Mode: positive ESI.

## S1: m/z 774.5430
<83.0849, 8> = C6H11+; <95.0856, 5> = C7H11+; <119.0863, 8>; <120.9630, 10>; <121.1014, 6> = C9H13+; <135.1143, 7>; <146.9777, 6>; <164.0071, 11>;
<184.0713, 46> = C5H15NO4P+; <305.2845, 5> = C21H37O+; <354.2785, 9> = C24H36NO+; <385.2742, 100>; <386.2732, 15>; <390.2765, 29>; <399.2244, 7>; <508.2694, 7>;
<595.4724, 8>; <630.4958, 7> = C39H69NO3P+; <633.5243, 18> = C43H69O3+; <634.5231, 8> = C39H73NO3P+; <719.4624, 6>; <727.4595, 7>; <728.4669, 10>; <770.5117, 33>;
<771.5067, 40>; <772.5421, 15>; <772.5889, 12>; <774.5413, 81> = C45H77NO7P+ precursor
Result: Ion formula C45H77NO7P+; adduct and structure open. Class: Glycerophospholipids. It comes off at 670 s.

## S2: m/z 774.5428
<120.9633, 9>; <145.9998, 7> = C4H5NO3P+; <164.0068, 13>; <176.9949, 7> = C5H6O5P+; <184.0717, 69> = C5H15NO4P+; <292.2964, 9> = C20H38N+; <305.2850, 12>; <385.2734, 73>;
<386.2743, 23>; <390.2770, 27>; <508.2791, 11> = C27H43NO6P+; <573.4840, 8> = C37H65O4+; <595.4647, 7>; <629.4849, 12>; <630.4944, 8> = C39H69NO3P+; <633.5250, 25> = C43H69O3+;
<634.5251, 9> = C39H73NO3P+; <647.3292, 6>; <719.4577, 7>; <727.4531, 7>; <728.4590, 8>; <770.4135, 6>; <770.5142, 25>; <771.4521, 8>;
<771.5121, 53>; <772.5274, 14>; <772.5982, 24>; <774.5435, 100> = C45H77NO7P+ precursor
Result: Ion formula C45H77NO7P+; adduct and structure open. Class: Glycerophospholipids. It comes off at 669 s.

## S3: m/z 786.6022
<184.0720, 100> = C5H15NO4P+; <185.0756, 6>; <782.5676, 5>; <783.5692, 11>; <784.5817, 7>; <786.5976, 23> = C44H85NO8P+ precursor
Result: Lipid: PC 36:2 (C44H84NO8P, [M+H]+). It comes off at 664 s.

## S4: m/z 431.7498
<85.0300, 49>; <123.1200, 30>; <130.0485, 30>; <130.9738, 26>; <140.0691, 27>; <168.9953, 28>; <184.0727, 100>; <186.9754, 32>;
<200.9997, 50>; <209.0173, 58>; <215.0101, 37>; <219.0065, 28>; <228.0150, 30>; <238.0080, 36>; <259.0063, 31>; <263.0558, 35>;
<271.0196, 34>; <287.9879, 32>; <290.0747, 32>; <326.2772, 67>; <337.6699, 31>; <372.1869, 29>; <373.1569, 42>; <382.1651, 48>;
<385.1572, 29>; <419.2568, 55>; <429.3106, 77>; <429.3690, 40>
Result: No annotation. It comes off at 668 s.

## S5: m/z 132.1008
<78.9997, 3>; <86.0956, 62> = C5H12N+ loss of CH2O2; <109.0123, 3>; <114.0541, 3>; <115.9601, 2>; <121.9632, 4>; <132.1007, 100> = C6H14NO2+ precursor
Result: Ion C6H14NO2+, likely [M+H]+ of C6H13NO2; structure open. Class: Carboxylic acids and derivatives. It comes off at 637 s.
Structure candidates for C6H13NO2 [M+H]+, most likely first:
  Leucine, CC(C)CC(N)C(=O)O: 0.32
  Isoleucine, CCC(C)C(N)C(=O)O: 0.05
  not listed: 0.63

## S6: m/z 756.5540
<124.9986, 4>; <184.0725, 100> = C5H15NO4P+; <185.0753, 8>; <283.2638, 3>; <756.5520, 28> = C42H79NO8P+ precursor
Result: Fragments are those of a phosphatidylcholine. Mass fits PC 34:3, C42H78NO8P, as [M+H]+. It comes off at 643 s.

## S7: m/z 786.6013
<86.0956, 2>; <184.0720, 100> = C5H15NO4P+; <185.0747, 8>; <782.5689, 7>; <783.5732, 11>; <784.5810, 8>; <786.6004, 18> = C44H85NO8P+ precursor
Result: phosphatidylcholine; PC 36:2; C44H84NO8P; [M+H]+. Sum composition; the individual chains are not resolved. It comes off at 666 s.

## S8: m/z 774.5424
<93.0691, 4> = C7H9+; <95.0855, 4> = C7H11+; <119.0869, 3>; <121.0982, 5>; <125.0010, 4>; <128.0549, 4>; <146.9796, 6>; <164.0119, 4>;
<184.0713, 30> = C5H15NO4P+; <201.1588, 4>; <292.3008, 6>; <305.2845, 4>; <354.2825, 5>; <385.2711, 90>; <386.2793, 26>; <390.2783, 30> = C27H36NO+;
<391.2836, 6>; <508.2866, 7>; <509.2888, 4>; <595.4766, 3>; <633.5230, 25> = C43H69O3+; <634.5281, 11>; <728.4762, 5>; <770.5070, 8>;
<771.5233, 10>; <772.5203, 9>; <772.5822, 5>; <774.5444, 100> = C45H77NO7P+ precursor
Result: Ion formula C45H77NO7P+; adduct and structure open. Class: Glycerophospholipids. It comes off at 674 s.

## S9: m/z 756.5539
<124.9992, 4>; <184.0725, 100> = C5H15NO4P+; <185.0749, 5>; <756.5522, 38> = C42H79NO8P+ precursor
Result: Level 3: PC 34:3 | C42H78NO8P | [M+H]+. Sum composition; the individual chains are not resolved. It comes off at 660 s.

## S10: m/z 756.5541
<124.9985, 11> = C2H6O4P+; <133.0981, 3>; <184.0728, 100> = C5H15NO4P+; <185.0738, 6>; <756.5569, 28> = C42H79NO8P+ precursor
Result: Level 3: PC 34:3 | C42H78NO8P | [M+H]+. Only the total of carbons and double bonds is known. It comes off at 641 s.

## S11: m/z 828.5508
<86.0954, 3> = C5H12N+; <124.9977, 1>; <131.0816, 1>; <146.9803, 15> = C2H5NaO4P+; <164.9872, 1>; <168.0901, 1>; <184.0726, 15>; <201.1674, 1>;
<239.2332, 1>; <305.9799, 1>; <478.3262, 1>; <513.2383, 2>; <515.2504, 1>; <550.3302, 1>; <623.5027, 6> = C41H67O4+; <624.5059, 3>;
<625.5117, 1>; <645.4841, 30>; <646.4907, 12>; <647.4946, 2>; <730.2400, 1>; <769.4771, 28> = C43H71NaO8P+ loss of C3H9N; <770.4807, 9>; <771.4855, 5> = C43H73NaO8P+ loss of C3H7N;
<772.4985, 1>; <826.0619, 1>; <826.5680, 1>; <828.5504, 100> = C46H80NNaO8P+ precursor
Result: Ion formula C46H80NNaO8P+; adduct and structure open. Class: Glycerophospholipids. It comes off at 671 s.

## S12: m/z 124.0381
<80.0490, 8> = C5H6N+ loss of CO2; <96.0459, 3>; <106.0267, 3> = C6H4NO+ loss of H2O; <124.0375, 100> = C6H6NO2+ precursor
Result: Ion C6H6NO2+, likely [M+H]+ of C6H5NO2; structure open. It comes off at 638 s.
Structure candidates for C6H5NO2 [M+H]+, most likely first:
  nicotinic acid, O=C(O)c1cccnc1: 0.48
  Isonicotinic acid, O=C(O)c1ccncc1: 0.09
  not listed: 0.43

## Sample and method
Species: Mus musculus
Mass spectrometer: maXis
Study design: Untargeted metabolomics of mouse tissues (feces, cecum, small and fetal intestine, placenta, brain) in a murine model of autism. Dams were given Streptococcus or saline, and PIC or saline control treatments, and offspring and maternal samples were profiled.
Study: CalTech murine model autism study
